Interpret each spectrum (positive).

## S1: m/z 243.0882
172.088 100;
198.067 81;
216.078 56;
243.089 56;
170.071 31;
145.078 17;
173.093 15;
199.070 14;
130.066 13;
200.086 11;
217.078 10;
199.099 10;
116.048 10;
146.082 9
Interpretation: Formula C12H10N4O2, ion [M+H]+. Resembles lumichrome (Cc1cc2nc3nc(O)nc(O)c3nc2cc1C) but not peak for peak; possibly an isomer. Belongs to Organoheterocyclic compounds / Pteridines and derivatives. Retention time: 3.7 min.
Peak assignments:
243.089 precursor
216.078 C11H10N3O2+ loss of HCN
199.099 C11H11N4+ loss of CO2
198.067 C11H8N3O+ loss of CH3NO
172.088 C10H10N3+ loss of C2HNO2
170.071 C10H8N3+ loss of C2H3NO2
145.078 C9H9N2+ loss of C3H2N2O2
130.066 C9H8N+

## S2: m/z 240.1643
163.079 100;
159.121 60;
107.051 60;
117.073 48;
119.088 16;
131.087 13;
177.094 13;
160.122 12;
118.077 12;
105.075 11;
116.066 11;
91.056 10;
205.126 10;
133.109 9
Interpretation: Unassigned. Retention time: 4.1 min.

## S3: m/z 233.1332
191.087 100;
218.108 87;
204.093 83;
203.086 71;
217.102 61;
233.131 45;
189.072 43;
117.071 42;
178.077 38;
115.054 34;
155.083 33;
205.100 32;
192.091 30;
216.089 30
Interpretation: Ion formula C18H17+; adduct and structure open. Class: Dibenzocycloheptenes. Confidence 1.00. Retention time: 4.7 min.
Peak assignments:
233.131 precursor
217.102 C17H13+ loss of CH4
205.100 C16H13+ loss of C2H4
203.086 C16H11+ loss of C2H6
191.087 C15H11+ loss of C3H6
189.072 C15H9+ loss of C3H8
117.071 C9H9+
115.054 C9H7+

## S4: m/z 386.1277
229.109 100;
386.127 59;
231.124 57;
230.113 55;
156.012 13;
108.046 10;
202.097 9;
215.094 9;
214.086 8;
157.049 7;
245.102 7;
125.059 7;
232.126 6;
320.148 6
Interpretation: C18H20N5O3S+; most likely C18H19N5O3S as [M+H]+. No structure assigned. Class: Benzene and substituted derivatives. Confidence 0.95. Retention time: 5.6 min.
Peak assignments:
386.127 precursor
231.124 C12H15N4O+
229.109 C12H13N4O+
214.086 C13H12NO2+
202.097 C11H12N3O+
156.012 C6H6NO2S+
108.046 C6H6NO+
Ranked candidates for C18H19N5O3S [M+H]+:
Nc1ccc(S(=O)(=O)Nc2nc3ccccc3nc2N2CCOCC2)cc1 11%
other 89%

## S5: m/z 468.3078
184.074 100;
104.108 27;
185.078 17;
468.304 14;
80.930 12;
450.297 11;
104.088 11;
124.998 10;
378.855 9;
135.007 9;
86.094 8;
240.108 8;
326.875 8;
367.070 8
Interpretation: Lipid: LPC 14:0 (C22H46NO7P, [M+H]+). Retention time: 6.0 min.
Peak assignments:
450.297 C22H45NO6P+ loss of H2O
124.998 C2H6O4P+
104.108 C5H14NO+

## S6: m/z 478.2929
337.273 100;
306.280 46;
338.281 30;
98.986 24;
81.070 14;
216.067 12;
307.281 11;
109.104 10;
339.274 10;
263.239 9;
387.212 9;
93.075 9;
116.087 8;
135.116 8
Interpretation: LPE 18:2, C23H44NO7P, [M+H]+; lysophosphatidylethanolamine by its class-specific fragments. Retention time: 6.3 min.
Peak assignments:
338.281 C17H41NO3P+
337.273 C21H37O3+
306.280 C20H36NO+
263.239 C18H31O+
216.067 C12H10NO3+
135.116 C10H15+
98.986 H4O4P+
81.070 C6H9+

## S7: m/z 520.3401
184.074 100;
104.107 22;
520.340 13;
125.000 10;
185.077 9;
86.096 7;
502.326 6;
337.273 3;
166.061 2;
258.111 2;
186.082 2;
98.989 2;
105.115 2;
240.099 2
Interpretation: lysophosphatidylcholine; LPC 18:2; C26H50NO7P; [M+H]+. Retention time: 6.4 min.
Peak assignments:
520.340 precursor
502.326 C26H49NO6P+ loss of H2O
184.074 C5H15NO4P+
125.000 C2H6O4P+
104.107 C5H14NO+
86.096 C5H12N+

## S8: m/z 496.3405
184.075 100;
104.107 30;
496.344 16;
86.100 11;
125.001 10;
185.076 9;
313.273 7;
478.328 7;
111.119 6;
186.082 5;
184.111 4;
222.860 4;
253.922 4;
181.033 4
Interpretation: lysophosphatidylcholine; LPC 16:0; C24H50NO7P; [M+H]+. Retention time: 6.6 min.
Peak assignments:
496.344 precursor
478.328 C24H49NO6P+ loss of H2O
313.273 C19H37O3+
125.001 C2H6O4P+
111.119 C8H15+
104.107 C5H14NO+

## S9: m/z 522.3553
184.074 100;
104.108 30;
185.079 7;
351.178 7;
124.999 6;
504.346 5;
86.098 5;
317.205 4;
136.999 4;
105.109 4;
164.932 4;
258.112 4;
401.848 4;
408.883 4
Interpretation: lysophosphatidylcholine; LPC 18:1; C26H52NO7P; [M+H]+. Retention time: 6.7 min.
Peak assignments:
504.346 C26H51NO6P+ loss of H2O
136.999 C3H6O4P+
124.999 C2H6O4P+
104.108 C5H14NO+
86.098 C5H12N+

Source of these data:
Sample origin: Homo sapiens
Instrument: maXis
Material: breast milk
Method: RPLC positive mode, maXis impact HD
Project: human breast milk metabolomics (positive mode)
